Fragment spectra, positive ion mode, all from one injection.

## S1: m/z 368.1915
strong (>30%): 85.029 [C4H5O2+] 87.008 [C3H3O3+] 97.028 [C5H5O2+] 105.018 [C3H5O4+] 109.028 [C6H5O2+] 127.039 [C6H7O3+] 145.050 [C6H9O4+]
medium (5-30%): 69.034 [C4H5O+] 81.034 [C5H5O+] 99.044 [C5H7O2+] 159.029 [C6H7O5+] 231.050 249.061
Result: Ion C15H30NO9+, likely [M+NH4]+ of C15H26O9; structure open. Likely class: Fatty Acyls. (p = 1.00). RT = 433 s.
Chance of each structure for C15H26O9 [M+NH4]+: CCCCCCOC1OC(COC(=O)CC(=O)O)C(O)C(O)C1O (in silico), p=0.18; none of these, p=0.82

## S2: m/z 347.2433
strong (>30%): 81.070 [C6H9+] 83.086 [C6H11+] 95.086 [C7H11+] 107.086 [C8H11+] 121.101 [C9H13+] 125.096 [C8H13O+] 275.201 [C18H27O2+ loss of H8O4] 293.212 [C18H29O3+ loss of 3 H2O]
medium (5-30%): 67.055 [C5H7+] 93.070 [C7H9+] 97.101 [C7H13+] 105.070 [C8H9+] 109.065 [C7H9O+] 109.101 [C8H13+] 111.080 [C7H11O+] 133.102 [C10H13+] 139.112 [C9H15O+] 185.118
Result: Ion C18H35O6+, likely [M+H]+ of C18H34O6; structure open. (p = 0.96). RT = 453 s

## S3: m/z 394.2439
strong (>30%): 161.133 [C12H17+] 179.143 [C12H19O+] 197.154 [C12H21O2+]
medium (5-30%): 81.070 [C6H9+] 83.086 [C6H11+] 85.029 [C4H5O2+] 95.086 [C7H11+] 97.065 [C6H9O+] 99.080 [C6H11O+] 105.070 [C8H9+] 119.086 [C9H11+] 121.101 [C9H13+] 133.101 [C10H13+] 135.117 [C10H15+] 137.133 [C10H17+] 215.164 [C12H23O3+]
weak (<5%): 69.070 [C5H9+] 97.101 [C7H13+]
Result: Ion C18H36NO8+, likely [M+NH4]+ of C18H32O8; structure open. (p = 0.99). RT = 456 s

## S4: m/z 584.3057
strong (>30%): 70.065 [C4H8N+] 120.081 [C8H10N+] 229.155 [C11H21N2O3+]
medium (5-30%): 86.097 [C5H12N+] 91.891 183.150 [C10H19N2O+] 217.135 376.223 [C20H30N3O4+]
weak (<5%): 69.070 [C5H9+] 207.091 229.100
Result: Ion C30H42N5O7+, likely [M+H]+ of C30H41N5O7; structure open. Likely class: Polypeptides. (p = 0.97). RT = 455 s.
Chance of each structure for C30H41N5O7 [M+H]+: CCC(C)C(NC(=O)C1CCCN1C(=O)C(Cc1ccccc1)NC(=O)C1CCCN1C(=O)C1CCC(=O)N1)C(=O)O (in silico), p=0.11; CC(C)CC(NC(=O)C1CCCN1C(=O)C(Cc1ccccc1)NC(=O)C1CCCN1C(=O)C1CCC(=O)N1)C(=O)O (in silico), p=0.03; none of these, p=0.86

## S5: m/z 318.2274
strong (>30%): 107.086 [C8H11+] 121.101 [C9H13+] 139.112 [C9H15O+] 149.096 [C10H13O+] 167.107 [C10H15O2+] 185.118 [C10H17O3+] 247.169 [C16H23O2+ loss of H9NO3]
medium (5-30%): 69.070 [C5H9+] 79.054 [C6H7+] 81.070 [C6H9+] 93.070 [C7H9+] 95.086 [C7H11+] 131.086 [C10H11+] 133.101 [C10H13+] 143.070 [C7H11O3+] 145.101 [C11H13+] 229.159 [C16H21O+ loss of H11NO4] 265.180 [C16H25O3+ loss of 2 H2O + NH3]
Result: Ion C16H32NO5+, likely [M+NH4]+ of C16H28O5; structure open. (p = 0.97). RT = 436 s

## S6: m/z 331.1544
strong (>30%): 137.060 [C8H9O2+] 151.075 [C9H11O2+] 189.091 [C12H13O2+] 255.102 [C16H15O3+ loss of C3H8O2] 287.128 [C17H19O4+ loss of C2H4O]
medium (5-30%): 91.054 [C7H7+] 119.049 [C8H7O+] 129.070 [C10H9+] 149.060 [C9H9O2+] 157.065 [C11H9O+] 163.075 [C10H11O2+] 195.080 [C14H11O+] 223.075 227.107 [C15H15O2+] 253.086 [C16H13O3+ loss of C3H10O2] 253.122 [C17H17O2+ loss of C2H6O3] 285.112 [C17H17O4+ loss of C2H6O] 313.144 [C19H21O4+ loss of H2O]
Result: Ion formula C19H23O5+; adduct and structure open. (p = 1.00). RT = 441 s

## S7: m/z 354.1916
strong (>30%): 86.097 [C5H12N+] 205.086 [C12H13O3+] 290.175 [C17H24NO3+ loss of CH2O2 + H2O] 308.186 [C17H26NO4+ loss of CH2O2]
medium (5-30%): 117.070 [C9H9+] 119.086 [C9H11+] 123.044 [C7H7O2+] 128.107 [C7H14NO+] 132.102 [C6H14NO2+] 135.080 [C9H11O+] 159.081 [C11H11O+] 163.075 [C10H11O2+] 177.091 [C11H13O2+] 181.086 [C10H13O3+] 187.075 [C12H11O2+] 336.181 [C18H26NO5+ loss of H2O]
weak (<5%): 91.054 [C7H7+] 131.085 [C10H11+]
Result: Ion C18H28NO6+, likely [M+H]+ of C18H27NO6; structure open. Likely class: Carboxylic acids and derivatives. (p = 0.95). RT = 434 s.
Chance of each structure for C18H27NO6 [M+H]+: CCC(C)C(NC(=O)CC1CCC(=O)C1CC=CCC(=O)O)C(=O)O, p=0.47; none of these, p=0.53

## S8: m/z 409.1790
strong (>30%): 159.117 [C12H15+] 185.132 [C14H17+] 213.128 [C15H17O+] 231.138 [C15H19O2+]
medium (5-30%): 70.066 143.085 [C11H11+] 157.101 [C12H13+] 183.117 [C14H15+] 187.148 [C14H19+] 195.116 217.105 [C14H17S+] 245.100 [C15H17OS+] 263.110 [C15H19O2S+] 288.142 [C17H22NOS+] 306.152 [C17H24NO2S+] 346.147 392.154 [C20H26NO5S+ loss of NH3] 409.179 [C20H29N2O5S+ precursor]
Result: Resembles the [M+H]+ spectrum of Dehydrocostuslacton-Cysteine (C=C1CCC2C(CSCC(N)C(=O)O)C(=O)OC2C2C(=C)CCC12, m/z 352.1577); the precursor differs by +C2H3NO. So [M+H]+ of C20H28N2O5S. Treat the relationship as a lead only. RT = 432 s

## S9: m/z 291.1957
strong (>30%): 81.070 [C6H9+] 123.117 [C9H15+] 273.185 [C18H25O2+ loss of H2O] 291.195 [C18H27O3+ precursor]
medium (5-30%): 67.055 [C5H7+] 91.054 [C7H7+] 93.070 [C7H9+] 105.070 [C8H9+] 107.086 [C8H11+] 109.065 [C7H9O+] 119.086 [C9H11+] 121.065 [C8H9O+] 131.085 [C10H11+] 133.101 [C10H13+] 135.080 [C9H11O+] 145.101 [C11H13+] 149.096 [C10H13O+] 151.112 [C10H15O+]
Result: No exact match. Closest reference: FA 18:3;O2 ([M+H-H2O]+ 293.2111), shifted by -2.0157 (-H2). That gives C18H27O3+. The link is tentative. RT = 432 s

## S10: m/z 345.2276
strong (>30%): 123.080 [C8H11O+] 291.196 [C18H27O3+ loss of 3 H2O]
medium (5-30%): 57.034 [C3H5O+] 70.066 81.070 [C6H9+] 95.086 [C7H11+] 97.101 [C7H13+] 99.081 [C6H11O+] 107.086 [C8H11+] 109.065 [C7H9O+] 125.096 [C8H13O+] 131.086 [C10H11+] 145.101 [C11H13+] 149.096 [C10H13O+] 217.159 [C15H21O+] 221.154 255.174 [C18H23O+ loss of H10O5] 273.184 [C18H25O2+ loss of H8O4]
Result: Ion C18H33O6+, likely [M+H]+ of C18H32O6; structure open. (p = 0.95). RT = 455 s.
Chance of each structure for C18H32O6 [M+H]+: delta14-9-PhytoF, CCC(O)C=CC(O)C1CC(O)C(CCCCCCCC(=O)O)O1, p=0.10; delta14-10-PhytoF, CCC(O)C=CC1OC(C(O)CCCCCCCC(=O)O)CC1O, p=0.05; FA 18:2+4O, CCC(O)C1CC(O)C(C=CC(O)CCCCCCCC(=O)O)O1, p=0.05; none of these, p=0.80

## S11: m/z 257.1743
strong (>30%): 193.159 [C13H21O+ loss of CH2O2 + H2O] 221.154 [C14H21O2+ loss of 2 H2O] 239.164 [C14H23O3+ loss of H2O]
medium (5-30%): 67.055 [C5H7+] 81.070 [C6H9+] 95.086 [C7H11+] 97.065 [C6H9O+] 109.101 [C8H13+] 111.044 [C6H7O2+] 113.060 [C6H9O2+] 119.086 [C9H11+] 123.080 [C8H11O+] 125.060 [C7H9O2+] 127.112 [C8H15O+] 129.055 [C6H9O3+] 161.133 [C12H17+ loss of C2H8O4] 192.974 197.154 [C12H21O2+ loss of C2H4O2]
Result: Ion formula C14H25O4+; adduct and structure open. (p = 1.00). RT = 459 s

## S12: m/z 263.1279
strong (>30%): 161.096 [C11H13O+] 171.081 [C12H11O+ loss of C3H8O3] 189.091 [C12H13O2+ loss of C3H6O2] 189.127 [C13H17O+ loss of C2H2O3] 199.112 [C14H15O+ loss of CH2O2 + H2O] 217.123 [C14H17O2+ loss of CH2O2] 245.117 [C15H17O3+ loss of H2O] 263.128 [C15H19O4+ precursor]
medium (5-30%): 105.070 [C8H9+] 119.086 [C9H11+] 133.101 [C10H13+] 143.085 [C11H11+] 147.081 [C10H11O+] 157.102 [C12H13+] 159.081 [C11H11O+] 171.116 [C13H15+ loss of C2H4O4] 175.075 [C11H11O2+ loss of C4H8O2] 228.131
Result: Ion C15H19O4+, likely [M+H]+ of C15H18O4; structure open. Likely class: Prenol lipids. (p = 0.83). RT = 437 s

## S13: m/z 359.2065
strong (>30%): 67.055 [C5H7+] 69.034 [C4H5O+] 81.034 [C5H5O+] 81.070 [C6H9+] 83.049 [C5H7O+] 93.070 [C7H9+] 107.086 [C8H11+] 111.044 [C6H7O2+] 129.055 [C6H9O3+] 147.065 [C6H11O4+] 149.133 [C11H17+] 159.117 [C12H15+] 177.127 [C12H17O+] 195.138 [C12H19O2+] 323.186 [C18H27O5+ loss of 2 H2O] 341.196 [C18H29O6+ loss of H2O]
medium (5-30%): 133.101 [C10H13+] 135.117 [C10H15+]
Result: The ion is best explained as C18H31O7+. RT = 461 s

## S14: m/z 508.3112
strong (>30%): 195.138 [C12H19O2+] 213.148 [C12H21O3+] 275.201 [C18H27O2+]
medium (5-30%): 67.055 [C5H7+] 81.070 [C6H9+] 93.070 [C7H9+] 95.086 [C7H11+] 107.086 [C8H11+] 119.085 [C9H11+] 121.101 [C9H13+] 133.101 [C10H13+] 135.117 [C10H15+] 147.117 [C11H15+] 149.133 [C11H17+] 159.117 [C12H15+] 177.128 [C12H17O+] 257.191 [C18H25O+] 293.211
Result: Ion C24H46NO10+, likely [M+NH4]+ of C24H42O10; structure open. Likely class: Fatty Acyls. (p = 0.97). RT = 462 s

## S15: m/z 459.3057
strong (>30%): 84.045 [C4H6NO+] 129.066 [C5H9N2O2+] 130.050 [C5H8NO3+] 147.076 [C5H11N2O3+] 195.139 [C12H19O2+]
medium (5-30%): 67.055 [C5H7+] 81.070 [C6H9+] 83.060 [C4H7N2+] 93.070 [C7H9+] 101.071 [C4H9N2O+] 102.055 [C4H8NO2+] 133.102 [C10H13+] 149.133 [C11H17+] 159.117 [C12H15+] 212.165 [C12H22NO2+] 277.217 [C18H29O2+] 324.181 341.207 [C17H29N2O5+]
Result: Ion C23H43N2O7+, likely [M+H]+ of C23H42N2O7; structure open. Likely class: Carboxylic acids and derivatives. (p = 0.94). RT = 458 s

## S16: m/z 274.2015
strong (>30%): 97.065 [C6H9O+] 123.080 [C8H11O+] 151.075 221.154 [C14H21O2+ loss of 2 H2O + NH3] 239.164 [C14H23O3+ loss of H2O + NH3]
medium (5-30%): 69.070 [C5H9+] 95.086 [C7H11+] 105.070 [C8H9+] 107.086 [C8H11+] 109.065 [C7H9O+] 119.086 [C9H11+] 137.060 [C8H9O2+] 137.096 [C9H13O+] 139.075 [C8H11O2+] 161.133 [C12H17+] 175.148 [C13H19+ loss of CH9NO4] 185.133 [C14H17+ loss of H11NO4] 203.143 [C14H19O+ loss of H9NO3]
Result: Ion C14H28NO4+, likely [M+NH4]+ of C14H24O4; structure open. (p = 0.99). RT = 443 s

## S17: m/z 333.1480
strong (>30%): 188.074 [C8H14NO2S+]
medium (5-30%): 84.081 [C5H10N+] 142.069 [C7H12NS+] 174.058 [C7H12NO2S+] 333.148 [C14H25N2O5S+ precursor]
Result: Ion C14H25N2O5S+, likely [M+H]+ of C14H24N2O5S; structure open. (p = 0.98). RT = 449 s

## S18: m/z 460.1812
strong (>30%): 85.029 [C4H5O2+] 127.039 [C6H7O3+] 195.102 [C11H15O3+]
medium (5-30%): 69.034 [C4H5O+] 70.066 81.034 [C5H5O+] 87.008 [C3H3O3+] 97.028 [C5H5O2+] 99.044 [C5H7O2+] 105.018 [C3H5O4+] 108.044 109.029 [C6H5O2+] 145.049 [C6H9O4+] 154.063 159.029 [C6H7O5+] 163.075 [C10H11O2+] 248.077 [C9H14NO7+]
weak (<5%): 126.055
Result: Ion formula C20H30NO11+; adduct and structure open. (p = 1.00). RT = 446 s

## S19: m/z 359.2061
strong (>30%): 67.055 [C5H7+] 69.034 [C4H5O+] 81.034 [C5H5O+] 81.070 [C6H9+] 83.049 [C5H7O+] 93.070 [C7H9+] 107.086 [C8H11+] 111.044 [C6H7O2+] 129.055 [C6H9O3+] 135.117 [C10H15+] 147.065 [C6H11O4+] 149.133 [C11H17+] 159.117 [C12H15+] 177.128 [C12H17O+] 195.138 [C12H19O2+] 323.186 [C18H27O5+ loss of 2 H2O] 341.196 [C18H29O6+ loss of H2O]
medium (5-30%): 95.086 [C7H11+]
Result: Ion formula C18H31O7+; adduct and structure open. (p = 0.90). RT = 441 s

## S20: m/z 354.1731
strong (>30%): 81.070 [C6H9+] 105.070 [C8H9+] 159.117 [C12H15+] 161.133 [C12H17+] 187.148 [C14H19+] 189.164 [C14H21+] 215.143 [C15H19O+] 354.173 [C18H28NO4S+ precursor]
medium (5-30%): 88.039 [C3H6NO2+] 95.086 [C7H11+] 119.086 [C9H11+] 131.086 [C10H11+] 133.101 [C10H13+] 145.101 [C11H13+] 219.120 [C14H19S+] 233.154 [C15H21O2+] 247.115 [C15H19OS+] 265.126 [C15H21O2S+ loss of C3H7NO2]
Result: Ion C18H28NO4S+, likely [M+H]+ of C18H27NO4S; structure open. Likely class: Prenol lipids. (p = 0.94). RT = 456 s.
Chance of each structure for C18H27NO4S [M+H]+: C=C1CCCC2(C)CC3OC(=O)C(CSCC(N)C(=O)O)C3CC12, p=0.30; CC1=CC2OC(=O)C(CSCC(N)C(=O)O)C2CCC(C)=CCC1, p=0.28; none of these, p=0.42

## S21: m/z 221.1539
strong (>30%): 69.070 [C5H9+] 97.065 [C6H9O+] 105.070 [C8H9+] 123.080 [C8H11O+ loss of C6H10O] 151.075 [C9H11O2+ loss of C5H10] 161.133 [C12H17+ loss of C2H4O2] 203.143 [C14H19O+ loss of H2O] 221.154 [C14H21O2+ precursor]
medium (5-30%): 55.018 [C3H3O+] 79.054 [C6H7+] 81.070 [C6H9+] 93.070 [C7H9+] 95.086 [C7H11+] 107.085 [C8H11+] 119.086 [C9H11+] 133.101 [C10H13+ loss of C4H8O2] 175.148 [C13H19+ loss of CH2O2] 185.132 [C14H17+ loss of 2 H2O]
Result: Ion formula C14H21O2+; adduct and structure open. (p = 1.00) Possibly an in-source product of S16. RT = 443 s

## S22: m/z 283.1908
strong (>30%): 81.070 [C6H9+] 107.086 [C8H11+] 119.086 [C9H11+] 145.101 [C11H13+] 149.096 [C10H13O+] 229.159 [C16H21O+ loss of 3 H2O] 247.169 [C16H23O2+ loss of 2 H2O] 265.180 [C16H25O3+ loss of H2O]
medium (5-30%): 79.054 [C6H7+] 93.070 [C7H9+] 95.086 [C7H11+] 121.102 [C9H13+] 123.080 [C8H11O+] 131.085 [C10H11+] 133.101 [C10H13+] 135.081 [C9H11O+] 163.112 [C11H15O+] 201.164 [C15H21+ loss of CH6O4]
Result: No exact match. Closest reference: FA 18:2;O3 ([M+H-H2O]+ 311.2217), shifted by -28.0313 (-C2H4). Ion formula C16H27O4+. The scaffold is a hypothesis. RT = 437 s

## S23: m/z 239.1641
strong (>30%): 97.065 [C6H9O+] 123.080 [C8H11O+] 193.159 [C13H21O+ loss of CH2O2] 221.154 [C14H21O2+ loss of H2O] 239.164 [C14H23O3+ precursor]
medium (5-30%): 67.054 [C5H7+] 95.086 [C7H11+] 109.101 [C8H13+] 113.060 [C6H9O2+] 119.086 [C9H11+] 125.060 [C7H9O2+] 125.096 [C8H13O+] 127.112 [C8H15O+] 137.096 [C9H13O+] 151.075 [C9H11O2+ loss of C5H12O] 161.132 [C12H17+ loss of C2H6O3] 197.154 [C12H21O2+ loss of C2H2O] 203.143 [C14H19O+ loss of 2 H2O]
Result: Ion formula C14H23O3+; adduct and structure open. (p = 1.00). RT = 459 s

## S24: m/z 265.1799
strong (>30%): 69.070 [C5H9+] 81.070 [C6H9+] 107.086 [C8H11+] 145.101 [C11H13+] 149.096 [C10H13O+] 201.164 [C15H21+ loss of CH2O2 + H2O] 229.159 [C16H21O+ loss of 2 H2O] 247.169 [C16H23O2+ loss of H2O] 265.180 [C16H25O3+ precursor]
medium (5-30%): 79.054 [C6H7+] 93.070 [C7H9+] 95.086 [C7H11+] 97.065 [C6H9O+] 105.070 [C8H9+] 119.086 [C9H11+] 131.085 [C10H11+] 133.101 [C10H13+] 135.080 [C9H11O+]
Result: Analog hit: FA 18:2;O3 | [M+H-2H2O]+ | delta -28.0313 | -C2H4. Ion formula C16H25O3+. The link is tentative. Co-elutes with S22, which gives this ion as a fragment: possibly formed in the source. RT = 437 s

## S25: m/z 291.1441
strong (>30%): 67.055 [C5H7+] 81.070 [C6H9+] 123.117 [C9H15+] 141.127 [C9H17O+] 151.112 [C10H15O+]
medium (5-30%): 71.049 [C4H7O+] 85.065 [C5H9O+] 87.008 [C3H3O3+] 91.054 [C7H7+] 93.070 [C7H9+] 105.018 [C3H5O4+] 105.070 [C8H9+] 107.085 [C8H11+] 109.065 [C7H9O+] 109.101 [C8H13+] 133.101 [C10H13+] 169.122 [C10H17O2+] 187.133 [C10H19O3+]
Result: Ion C13H23O7+, likely [M+H]+ of C13H22O7; structure open. (p = 0.99). RT = 435 s

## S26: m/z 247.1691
strong (>30%): 247.169 [C16H23O2+ precursor]
medium (5-30%): 81.070 [C6H9+] 91.054 [C7H7+] 95.086 [C7H11+] 105.070 [C8H9+] 119.086 [C9H11+] 124.087 131.086 [C10H11+] 133.101 [C10H13+] 135.081 [C9H11O+] 145.101 [C11H13+] 149.096 [C10H13O+ loss of C6H10O] 169.101 [C13H13+ loss of C3H10O2] 173.097 [C12H13O+ loss of C4H10O] 187.112 [C13H15O+ loss of C3H8O] 187.148 [C14H19+ loss of C2H4O2] 201.164 [C15H21+ loss of CH2O2] 229.159 [C16H21O+ loss of H2O]
Result: Ion formula C16H23O2+; adduct and structure open. (p = 1.00). RT = 435 s

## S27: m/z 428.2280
strong (>30%): 185.132 [C14H17+] 213.128 [C15H17O+] 231.138 [C15H19O2+]
medium (5-30%): 81.070 [C6H9+] 93.070 [C7H9+] 105.070 [C8H9+] 119.085 [C9H11+] 129.070 [C10H9+] 131.086 [C10H11+] 143.086 [C11H11+] 145.101 [C11H13+] 157.101 [C12H13+] 159.117 [C12H15+] 175.148 [C13H19+] 191.106 [C12H15O2+] 195.117 [C15H15+] 203.143 [C14H19O+] 249.149 [C15H21O3+]
Result: Ion C21H34NO8+, likely [M+NH4]+ of C21H30O8; structure open. (p = 0.99). RT = 445 s

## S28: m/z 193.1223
strong (>30%): 133.101 [C10H13+ loss of C2H4O2]
medium (5-30%): 91.054 [C7H7+] 93.070 [C7H9+] 105.070 [C8H9+ loss of C4H8O2] 119.086 [C9H11+ loss of C3H6O2] 129.070 [C10H9+ loss of C2H8O2] 131.086 [C10H11+ loss of C2H6O2] 147.117 [C11H15+ loss of CH2O2] 157.101 [C12H13+ loss of 2 H2O] 175.112 [C12H15O+ loss of H2O] 193.122 [C12H17O2+ precursor]
weak (<5%): 71.049 [C4H7O+] 79.054 [C6H7+]
Result: Ion formula C12H17O2+; adduct and structure open. (p = 1.00). RT = 441 s

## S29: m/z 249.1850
strong (>30%): 71.086 [C5H11+] 99.080 [C6H11O+] 133.101 [C10H13+] 151.112 [C10H15O+ loss of C6H10O] 249.185 [C16H25O2+ precursor]
medium (5-30%): 81.070 [C6H9+] 91.054 [C7H7+] 93.070 [C7H9+] 95.086 [C7H11+] 105.070 [C8H9+] 107.086 [C8H11+] 119.086 [C9H11+] 135.080 [C9H11O+] 147.117 [C11H15+] 165.127 [C11H17O+ loss of C5H8O] 189.164 [C14H21+ loss of C2H4O2] 203.180 [C15H23+ loss of CH2O2] 231.174 [C16H23O+ loss of H2O]
Result: Ion formula C16H25O2+; adduct and structure open. (p = 0.99). RT = 464 s

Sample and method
Source given for the study: 818|Bacteroides thetaiotaomicron
Acquired on: Q Exactive
Extract: C18 SPE, methanol-water (1:1)
Time: 0 h
Method: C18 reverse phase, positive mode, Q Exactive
Medium: PSB
Treatment: Lettuce extract
Study: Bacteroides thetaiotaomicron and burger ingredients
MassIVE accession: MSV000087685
